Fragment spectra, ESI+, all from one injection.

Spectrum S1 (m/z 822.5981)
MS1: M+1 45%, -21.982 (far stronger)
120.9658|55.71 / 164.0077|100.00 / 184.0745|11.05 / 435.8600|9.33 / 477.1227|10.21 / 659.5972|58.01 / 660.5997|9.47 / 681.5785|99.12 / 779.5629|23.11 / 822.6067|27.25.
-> Ion formula C45H86NNaO8P+; adduct and structure open. Estimated probability 0.92. Elutes at 17.5 min. Collision energy 30.
Peak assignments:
822.6067 = precursor
659.5972 = C43H79O4+
184.0745 = C12H10NO+
164.0077 = C2H8NNaO4P+

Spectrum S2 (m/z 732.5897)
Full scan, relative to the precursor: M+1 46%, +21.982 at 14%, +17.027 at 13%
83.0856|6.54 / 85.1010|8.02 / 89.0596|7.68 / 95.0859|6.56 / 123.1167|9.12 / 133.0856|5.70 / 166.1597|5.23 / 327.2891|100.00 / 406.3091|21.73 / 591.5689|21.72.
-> Ion formula C41H83NO7P+; adduct and structure open. Likely class: Glycerophospholipids. Estimated probability 0.98. Elutes at 17.5 min. Collision energy 30.
Peak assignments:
591.5689 = C39H75O3+
327.2891 = C20H39O3+
166.1597 = C11H20N+
123.1167 = C9H15+
95.0859 = C7H11+
85.1010 = C6H13+
83.0856 = C6H11+

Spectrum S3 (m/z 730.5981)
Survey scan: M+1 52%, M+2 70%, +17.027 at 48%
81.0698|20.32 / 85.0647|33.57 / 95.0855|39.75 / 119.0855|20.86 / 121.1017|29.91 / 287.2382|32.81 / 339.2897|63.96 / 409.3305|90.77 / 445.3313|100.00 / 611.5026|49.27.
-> Best ion formula, uncertain: C45H80NO6+. Elutes at 17.6 min. Collision energy 30.
Peak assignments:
611.5026 = C40H67O4+
445.3313 = C28H45O4+
409.3305 = C25H45O4+
339.2897 = C21H39O3+
121.1017 = C9H13+
119.0855 = C9H11+
95.0855 = C7H11+
85.0647 = C5H9O+
81.0698 = C6H9+

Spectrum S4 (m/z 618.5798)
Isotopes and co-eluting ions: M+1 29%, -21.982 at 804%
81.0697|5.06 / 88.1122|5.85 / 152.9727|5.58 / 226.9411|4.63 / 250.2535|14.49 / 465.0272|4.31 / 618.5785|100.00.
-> Lipid Cer 38:0;O2 (C38H77NO3, [M+Na]+); chains and positions are not fixed. This ion alone may not settle the call. Estimated probability 0.93. Elutes at 17.7 min. Collision energy 30.
Peak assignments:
618.5785 = precursor
250.2535 = C17H32N+
88.1122 = C5H14N+
81.0697 = C6H9+

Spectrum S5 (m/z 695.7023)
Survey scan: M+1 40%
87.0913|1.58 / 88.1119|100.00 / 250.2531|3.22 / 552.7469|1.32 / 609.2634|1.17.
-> Formula C44H90N2O3 ([M+H]+), rings plus double bonds: 1. No structure assigned. Elutes at 17.7 min. Collision energy 30.
Peak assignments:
88.1119 = C5H14N+

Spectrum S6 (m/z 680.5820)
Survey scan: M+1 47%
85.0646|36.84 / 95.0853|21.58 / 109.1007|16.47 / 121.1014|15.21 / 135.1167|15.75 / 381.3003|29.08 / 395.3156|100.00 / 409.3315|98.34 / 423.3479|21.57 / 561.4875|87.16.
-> C41H78NO6+; most likely C41H74O6 as [M+NH4]+. No structure assigned. Likely class: Glycerolipids. Estimated probability 0.97. Elutes at 17.9 min. Collision energy 30.
Peak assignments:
561.4875 = C36H65O4+
409.3315 = C25H45O4+
395.3156 = C24H43O4+
381.3003 = C23H41O4+
135.1167 = C10H15+
121.1014 = C9H13+
109.1007 = C8H13+
95.0853 = C7H11+
85.0646 = C5H9O+

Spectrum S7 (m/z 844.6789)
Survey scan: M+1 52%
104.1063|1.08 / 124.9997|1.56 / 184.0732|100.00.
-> C48H95NO8P+; most likely C48H94NO8P as [M+H]+. No structure assigned. Likely class: Glycerophospholipids. Estimated probability 0.91. Elutes at 17.9 min. Collision energy 30.
Peak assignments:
184.0732 = C5H15NO4P+

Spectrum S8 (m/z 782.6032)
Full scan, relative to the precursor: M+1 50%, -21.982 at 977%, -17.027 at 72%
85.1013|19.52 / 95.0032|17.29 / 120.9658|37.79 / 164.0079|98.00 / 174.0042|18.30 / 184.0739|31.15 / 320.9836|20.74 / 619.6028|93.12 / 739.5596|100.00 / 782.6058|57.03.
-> C43H86NNaO7P+; most likely C43H86NO7P as [M+Na]+. No structure assigned. Likely class: Glycerophospholipids. Estimated probability 0.94. Elutes at 18.0 min. Collision energy 30.
Peak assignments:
782.6058 = precursor
739.5596 = C41H81NaO7P+ loss of C2H5N
619.6028 = C41H79O3+
164.0079 = C2H8NNaO4P+
85.1013 = C6H13+

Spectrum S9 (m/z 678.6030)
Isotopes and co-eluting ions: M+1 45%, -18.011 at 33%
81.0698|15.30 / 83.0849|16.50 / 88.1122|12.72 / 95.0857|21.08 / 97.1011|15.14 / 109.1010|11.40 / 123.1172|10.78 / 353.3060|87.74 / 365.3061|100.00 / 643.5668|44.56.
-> Ion formula C42H80NO5+; adduct and structure open. Likely class: Glycerolipids. Estimated probability 1.00. Elutes at 18.0 min. Collision energy 30.
Peak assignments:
643.5668 = C42H75O4+ loss of H2O + NH3
365.3061 = C26H39N+•
123.1172 = C9H15+
109.1010 = C8H13+
97.1011 = C7H13+
95.0857 = C7H11+
83.0849 = C6H11+
81.0698 = C6H9+

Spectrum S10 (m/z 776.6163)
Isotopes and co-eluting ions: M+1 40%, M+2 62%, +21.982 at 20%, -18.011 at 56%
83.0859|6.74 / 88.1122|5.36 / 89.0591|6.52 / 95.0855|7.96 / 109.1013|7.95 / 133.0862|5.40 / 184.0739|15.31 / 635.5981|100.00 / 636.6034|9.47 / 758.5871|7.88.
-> Ion formula C43H87NO8P+; adduct and structure open. Likely class: Glycerophospholipids. Estimated probability 0.98. Elutes at 18.0 min. Collision energy 30.
Peak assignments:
635.5981 = C41H79O4+
184.0739 = C5H15NO4P+
109.1013 = C8H13+
95.0855 = C7H11+
88.1122 = C5H14N+
83.0859 = C6H11+

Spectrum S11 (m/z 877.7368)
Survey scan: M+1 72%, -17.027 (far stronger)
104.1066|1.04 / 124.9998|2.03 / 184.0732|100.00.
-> Ion formula C49H102N2O8P+; adduct and structure open. Estimated probability 0.97. Elutes at 18.0 min. Collision energy 30.
Peak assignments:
184.0732 = C5H15NO4P+

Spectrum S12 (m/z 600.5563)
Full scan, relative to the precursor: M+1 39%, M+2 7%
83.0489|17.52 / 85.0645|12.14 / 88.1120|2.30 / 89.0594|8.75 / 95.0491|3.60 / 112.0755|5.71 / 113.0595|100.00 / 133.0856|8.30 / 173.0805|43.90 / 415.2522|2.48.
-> Best ion formula, uncertain: C36H74NO5+. Estimated probability 0.80. Elutes at 18.2 min. Collision energy 30.
Peak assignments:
173.0805 = C8H13O4+
113.0595 = C6H9O2+
85.0645 = C5H9O+
83.0489 = C5H7O+

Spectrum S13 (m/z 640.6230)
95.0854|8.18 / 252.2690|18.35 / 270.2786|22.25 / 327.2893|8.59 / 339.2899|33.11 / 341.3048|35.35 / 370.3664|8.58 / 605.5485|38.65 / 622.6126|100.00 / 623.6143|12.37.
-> C40H82NO4+; most likely C40H81NO4 as [M+H]+. No structure assigned. Likely class: Sphingolipids. Estimated probability 0.98. Elutes at 18.2 min. Collision energy 30.
Peak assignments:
622.6126 = C40H80NO3+ loss of H2O
370.3664 = C23H48NO2+
341.3048 = C21H41O3+
327.2893 = C20H39O3+
270.2786 = C17H36NO+
252.2690 = C17H34N+
95.0854 = C7H11+

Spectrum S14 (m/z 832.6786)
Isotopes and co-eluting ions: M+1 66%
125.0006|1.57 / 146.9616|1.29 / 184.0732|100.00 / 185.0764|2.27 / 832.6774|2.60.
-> Lipid PC 39:0 (C47H94NO8P, [M+H]+); chains and positions are not fixed. Estimated probability 1.00. Elutes at 18.3 min. Collision energy 30.
Peak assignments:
832.6774 = precursor
184.0732 = C5H15NO4P+

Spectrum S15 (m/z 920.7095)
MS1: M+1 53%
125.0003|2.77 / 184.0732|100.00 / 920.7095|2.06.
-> C54H99NO8P+; most likely C54H98NO8P as [M+H]+. No structure assigned. Likely class: Glycerophospholipids. Estimated probability 0.99. Elutes at 18.4 min. Collision energy 30.
Peak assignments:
920.7095 = precursor
184.0732 = C5H15NO4P+

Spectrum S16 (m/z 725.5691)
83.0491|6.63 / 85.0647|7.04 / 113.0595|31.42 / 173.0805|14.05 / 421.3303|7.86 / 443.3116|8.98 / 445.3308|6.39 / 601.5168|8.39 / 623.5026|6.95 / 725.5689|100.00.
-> Best ion formula, uncertain: C44H78NaO6+. Elutes at 18.4 min. Collision energy 30.
Peak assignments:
725.5689 = precursor
623.5026 = C41H67O4+
445.3308 = C28H45O4+
443.3116 = C26H44NaO4+
421.3303 = C26H45O4+
173.0805 = C8H13O4+
113.0595 = C6H9O2+
85.0647 = C5H9O+
83.0491 = C5H7O+

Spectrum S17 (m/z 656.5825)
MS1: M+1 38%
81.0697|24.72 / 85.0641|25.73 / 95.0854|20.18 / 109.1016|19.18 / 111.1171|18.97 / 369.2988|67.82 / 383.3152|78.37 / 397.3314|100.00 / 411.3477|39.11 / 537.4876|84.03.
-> Best ion formula, uncertain: C39H78NO6+. Elutes at 18.5 min. Collision energy 30.
Peak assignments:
537.4876 = C34H65O4+
397.3314 = C24H45O4+
383.3152 = C23H43O4+
369.2988 = C22H41O4+
111.1171 = C8H15+
109.1016 = C8H13+
95.0854 = C7H11+
85.0641 = C5H9O+
81.0697 = C6H9+

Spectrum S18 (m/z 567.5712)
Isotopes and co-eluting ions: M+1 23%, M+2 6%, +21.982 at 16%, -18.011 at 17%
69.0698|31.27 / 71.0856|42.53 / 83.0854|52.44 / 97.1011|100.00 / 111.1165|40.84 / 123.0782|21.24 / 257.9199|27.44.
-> Best formula C37H74O3 as [M+H]+; not identified further. Elutes at 18.5 min. Collision energy 30.
Peak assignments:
111.1165 = C8H15+
97.1011 = C7H13+
83.0854 = C6H11+
71.0856 = C5H11+
69.0698 = C5H9+

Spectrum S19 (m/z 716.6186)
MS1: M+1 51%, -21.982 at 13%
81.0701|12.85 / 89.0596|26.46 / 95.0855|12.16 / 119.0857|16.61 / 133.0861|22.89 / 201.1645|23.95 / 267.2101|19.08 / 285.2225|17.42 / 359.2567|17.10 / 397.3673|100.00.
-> C45H82NO5+; most likely C45H78O5 as [M+NH4]+. No structure assigned. Estimated probability 0.92. Elutes at 18.5 min. Collision energy 30.
Peak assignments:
397.3673 = C25H49O3+
359.2567 = C23H35O3+
267.2101 = C20H27+
119.0857 = C9H11+
95.0855 = C7H11+
81.0701 = C6H9+

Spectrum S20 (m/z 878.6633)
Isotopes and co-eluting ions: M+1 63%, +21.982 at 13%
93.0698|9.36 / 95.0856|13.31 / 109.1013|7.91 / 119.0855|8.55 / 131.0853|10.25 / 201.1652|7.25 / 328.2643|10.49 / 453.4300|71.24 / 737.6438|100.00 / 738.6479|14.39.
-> Ion formula C51H93NO8P+; adduct and structure open. Likely class: Glycerophospholipids. Estimated probability 0.99. Elutes at 18.6 min. Collision energy 30.
Peak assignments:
737.6438 = C49H85O4+
453.4300 = C29H57O3+
131.0853 = C10H11+
119.0855 = C9H11+
109.1013 = C8H13+
95.0856 = C7H11+
93.0698 = C7H9+

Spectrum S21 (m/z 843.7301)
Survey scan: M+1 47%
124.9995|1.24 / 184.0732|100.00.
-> Lipid SM 44:1;O2 (C49H99N2O6P, [M+H]+); chains and positions are not fixed. Estimated probability 1.00. Elutes at 18.7 min. Collision energy 30.
Peak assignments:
184.0732 = C5H15NO4P+

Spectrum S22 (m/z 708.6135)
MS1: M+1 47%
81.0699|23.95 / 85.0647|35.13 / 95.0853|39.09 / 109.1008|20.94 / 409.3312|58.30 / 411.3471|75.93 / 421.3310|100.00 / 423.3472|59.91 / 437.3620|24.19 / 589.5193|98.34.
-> [M+NH4]+ of TG 40:2, C43H78O6 (rule-based lipid annotation). Elutes at 18.7 min. Collision energy 30.
Peak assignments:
589.5193 = C38H69O4+
437.3620 = C27H49O4+
423.3472 = C26H47O4+
421.3310 = C26H45O4+
411.3471 = C25H47O4+
409.3312 = C25H45O4+
109.1008 = C8H13+
95.0853 = C7H11+
85.0647 = C5H9O+
81.0699 = C6H9+

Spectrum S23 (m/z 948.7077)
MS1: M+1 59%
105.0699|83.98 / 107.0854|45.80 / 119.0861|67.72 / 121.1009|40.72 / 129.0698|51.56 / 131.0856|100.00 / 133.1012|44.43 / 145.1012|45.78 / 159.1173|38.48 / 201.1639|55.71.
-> C62H94NO6+; most likely C62H90O6 as [M+NH4]+. No structure assigned. Likely class: Glycerolipids. Estimated probability 0.92. Elutes at 18.7 min. Collision energy 30.
Peak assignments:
201.1639 = C15H21+
159.1173 = C12H15+
145.1012 = C11H13+
133.1012 = C10H13+
131.0856 = C10H11+
129.0698 = C10H9+
121.1009 = C9H13+
119.0861 = C9H11+
107.0854 = C8H11+
105.0699 = C8H9+

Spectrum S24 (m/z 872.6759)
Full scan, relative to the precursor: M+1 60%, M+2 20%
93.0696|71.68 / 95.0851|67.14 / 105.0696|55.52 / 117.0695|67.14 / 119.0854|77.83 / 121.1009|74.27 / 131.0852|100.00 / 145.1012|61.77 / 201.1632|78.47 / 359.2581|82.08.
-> Precursor ion composition C56H90NO6+; no structure assigned. Elutes at 18.7 min. Collision energy 30.
Peak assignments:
359.2581 = C23H35O3+
201.1632 = C15H21+
145.1012 = C11H13+
131.0852 = C10H11+
121.1009 = C9H13+
119.0854 = C9H11+
117.0695 = C9H9+
105.0696 = C8H9+
95.0851 = C7H11+
93.0696 = C7H9+

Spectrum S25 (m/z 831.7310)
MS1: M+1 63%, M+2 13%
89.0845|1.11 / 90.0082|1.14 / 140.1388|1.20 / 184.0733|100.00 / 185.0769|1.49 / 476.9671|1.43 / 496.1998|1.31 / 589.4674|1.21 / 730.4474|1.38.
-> [M+H]+ of SM 43:0;O2, C48H99N2O6P (rule-based lipid annotation). Elutes at 18.8 min. Collision energy 30.
Peak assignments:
184.0733 = C5H15NO4P+

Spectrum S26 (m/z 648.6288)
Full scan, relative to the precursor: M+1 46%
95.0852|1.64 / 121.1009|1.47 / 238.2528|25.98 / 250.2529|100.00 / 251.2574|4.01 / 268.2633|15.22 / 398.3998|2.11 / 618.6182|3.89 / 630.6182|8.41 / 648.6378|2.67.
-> Ion formula C42H82NO3+; adduct and structure open. Likely class: Sphingolipids. Estimated probability 1.00. Elutes at 18.8 min. Collision energy 30.
Peak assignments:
630.6182 = C42H80NO2+ loss of H2O
268.2633 = C17H34NO+
250.2529 = C17H32N+
238.2528 = C16H32N+

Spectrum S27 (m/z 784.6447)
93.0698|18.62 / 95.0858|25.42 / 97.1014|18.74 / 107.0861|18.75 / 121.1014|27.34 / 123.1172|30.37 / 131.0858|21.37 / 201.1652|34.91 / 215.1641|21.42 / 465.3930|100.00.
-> C49H86NO6+; most likely C49H82O6 as [M+NH4]+. No structure assigned. Estimated probability 0.97. Elutes at 18.8 min. Collision energy 30.
Peak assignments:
465.3930 = C29H53O4+
215.1641 = C12H23O3+
131.0858 = C10H11+
123.1172 = C9H15+
121.1014 = C9H13+
107.0861 = C8H11+
97.1014 = C7H13+
95.0858 = C7H11+
93.0698 = C7H9+

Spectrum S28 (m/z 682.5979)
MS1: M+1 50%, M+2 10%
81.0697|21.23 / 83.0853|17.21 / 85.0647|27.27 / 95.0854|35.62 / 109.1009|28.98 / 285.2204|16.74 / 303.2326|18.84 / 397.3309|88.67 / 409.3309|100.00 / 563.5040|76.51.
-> Best ion formula, uncertain: C41H80NO6+. Elutes at 18.8 min. Collision energy 30.
Peak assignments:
563.5040 = C36H67O4+
409.3309 = C25H45O4+
397.3309 = C24H45O4+
285.2204 = C20H29O+
109.1009 = C8H13+
95.0854 = C7H11+
85.0647 = C5H9O+
83.0853 = C6H11+
81.0697 = C6H9+

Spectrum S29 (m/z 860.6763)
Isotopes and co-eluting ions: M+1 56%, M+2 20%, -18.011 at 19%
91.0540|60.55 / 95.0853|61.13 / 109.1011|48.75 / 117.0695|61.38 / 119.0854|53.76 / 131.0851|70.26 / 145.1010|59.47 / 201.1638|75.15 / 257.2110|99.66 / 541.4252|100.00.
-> C55H90NO6+; most likely C55H86O6 as [M+NH4]+. No structure assigned. Likely class: Glycerolipids. Estimated probability 0.99. Elutes at 18.9 min. Collision energy 30.
Peak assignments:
541.4252 = C35H57O4+
257.2110 = C15H29O3+
201.1638 = C15H21+
145.1010 = C11H13+
131.0851 = C10H11+
119.0854 = C9H11+
117.0695 = C9H9+
109.1011 = C8H13+
95.0853 = C7H11+
91.0540 = C7H7+

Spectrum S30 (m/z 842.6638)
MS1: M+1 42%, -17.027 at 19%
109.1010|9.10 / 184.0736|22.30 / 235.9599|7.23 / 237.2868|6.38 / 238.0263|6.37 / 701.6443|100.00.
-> Ion formula C48H93NO8P+; adduct and structure open. Estimated probability 0.93. Elutes at 18.9 min. Collision energy 30.
Peak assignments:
701.6443 = C46H85O4+
238.0263 = C10H9NO4P+
184.0736 = C5H15NO4P+
109.1010 = C8H13+

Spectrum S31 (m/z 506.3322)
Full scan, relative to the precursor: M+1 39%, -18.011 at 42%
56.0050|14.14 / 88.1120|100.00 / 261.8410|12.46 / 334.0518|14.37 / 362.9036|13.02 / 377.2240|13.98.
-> Not annotated. Elutes at 18.9 min. Collision energy 30.

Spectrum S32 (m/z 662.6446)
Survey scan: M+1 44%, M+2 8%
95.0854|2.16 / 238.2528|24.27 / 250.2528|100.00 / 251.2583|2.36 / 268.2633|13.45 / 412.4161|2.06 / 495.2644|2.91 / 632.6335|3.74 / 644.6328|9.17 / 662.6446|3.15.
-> Ion formula C43H84NO3+; adduct and structure open. Likely class: Sphingolipids. Estimated probability 1.00. Elutes at 19.0 min. Collision energy 30.
Peak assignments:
662.6446 = precursor
644.6328 = C43H82NO2+ loss of H2O
268.2633 = C17H34NO+
250.2528 = C17H32N+
238.2528 = C16H32N+

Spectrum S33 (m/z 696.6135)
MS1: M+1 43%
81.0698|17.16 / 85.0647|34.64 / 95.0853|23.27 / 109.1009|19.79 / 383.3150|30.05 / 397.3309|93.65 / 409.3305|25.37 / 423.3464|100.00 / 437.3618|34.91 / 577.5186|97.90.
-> [M+NH4]+ of TG 39:1, C42H78O6 (rule-based lipid annotation). Only the total of carbons and double bonds is known. Elutes at 19.1 min. Collision energy 30.
Peak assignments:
577.5186 = C37H69O4+
437.3618 = C27H49O4+
423.3464 = C26H47O4+
409.3305 = C25H45O4+
397.3309 = C24H45O4+
383.3150 = C23H43O4+
109.1009 = C8H13+
95.0853 = C7H11+
85.0647 = C5H9O+
81.0698 = C6H9+

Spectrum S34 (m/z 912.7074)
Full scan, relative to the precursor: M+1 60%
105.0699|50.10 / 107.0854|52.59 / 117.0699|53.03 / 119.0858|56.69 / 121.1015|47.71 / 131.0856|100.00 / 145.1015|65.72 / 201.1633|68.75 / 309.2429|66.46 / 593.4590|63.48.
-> Ion formula C59H94NO6+; adduct and structure open. Likely class: Glycerolipids. Estimated probability 1.00. Elutes at 19.1 min. Collision energy 30.
Peak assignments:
593.4590 = C42H59NO+•
309.2429 = C19H33O3+
201.1633 = C15H21+
145.1015 = C11H13+
131.0856 = C10H11+
121.1015 = C9H13+
119.0858 = C9H11+
117.0699 = C9H9+
107.0854 = C8H11+
105.0699 = C8H9+

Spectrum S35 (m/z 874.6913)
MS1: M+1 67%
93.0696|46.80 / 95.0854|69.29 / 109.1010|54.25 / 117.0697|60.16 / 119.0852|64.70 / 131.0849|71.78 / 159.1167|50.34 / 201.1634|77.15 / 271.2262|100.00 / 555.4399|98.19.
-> Best ion formula, uncertain: C56H92NO6+. Elutes at 19.1 min. Collision energy 30.
Peak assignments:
555.4399 = C36H59O4+
271.2262 = C16H31O3+
201.1634 = C15H21+
159.1167 = C12H15+
131.0849 = C10H11+
119.0852 = C9H11+
117.0697 = C9H9+
109.1010 = C8H13+
95.0854 = C7H11+
93.0696 = C7H9+

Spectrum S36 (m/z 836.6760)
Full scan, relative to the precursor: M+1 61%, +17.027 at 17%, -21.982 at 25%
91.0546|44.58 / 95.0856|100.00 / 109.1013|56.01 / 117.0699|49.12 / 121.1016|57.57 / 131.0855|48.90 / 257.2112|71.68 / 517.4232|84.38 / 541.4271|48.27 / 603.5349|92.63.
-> C53H90NO6+; most likely C53H86O6 as [M+NH4]+. No structure assigned. Likely class: Glycerolipids. Estimated probability 0.95. Elutes at 19.1 min. Collision energy 30.
Peak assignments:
603.5349 = C39H71O4+
517.4232 = C33H57O4+
257.2112 = C15H29O3+
131.0855 = C10H11+
121.1016 = C9H13+
117.0699 = C9H9+
109.1013 = C8H13+
95.0856 = C7H11+
91.0546 = C7H7+

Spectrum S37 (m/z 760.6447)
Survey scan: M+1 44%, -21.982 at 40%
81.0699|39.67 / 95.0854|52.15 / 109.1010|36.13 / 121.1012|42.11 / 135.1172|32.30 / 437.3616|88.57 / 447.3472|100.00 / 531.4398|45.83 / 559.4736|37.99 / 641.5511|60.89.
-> Ion formula C47H86NO6+; adduct and structure open. Likely class: Glycerolipids. Estimated probability 0.97. Elutes at 19.2 min. Collision energy 30.
Peak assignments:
531.4398 = C34H59O4+
447.3472 = C28H47O4+
437.3616 = C27H49O4+
135.1172 = C10H15+
121.1012 = C9H13+
109.1010 = C8H13+
95.0854 = C7H11+
81.0699 = C6H9+

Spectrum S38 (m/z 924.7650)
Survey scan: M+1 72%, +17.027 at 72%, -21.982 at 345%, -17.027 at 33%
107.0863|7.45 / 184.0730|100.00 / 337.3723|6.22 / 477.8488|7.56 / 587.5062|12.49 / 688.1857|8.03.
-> No confident match or formula. Elutes at 19.3 min. Collision energy 30.

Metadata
Source: Caenorhabditis elegans
MS platform: Thermo Orbitrap ID-X Tribrid
Study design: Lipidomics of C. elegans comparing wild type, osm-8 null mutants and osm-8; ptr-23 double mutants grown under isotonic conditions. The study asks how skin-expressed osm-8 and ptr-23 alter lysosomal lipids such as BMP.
Time: day 1 adult
Genotype: wild type
Medium: NGM plates with OP50, 51 mM NaCl
Method: positive mode lipidomics, C18
Material: whole worms (day 1 adults)
Project: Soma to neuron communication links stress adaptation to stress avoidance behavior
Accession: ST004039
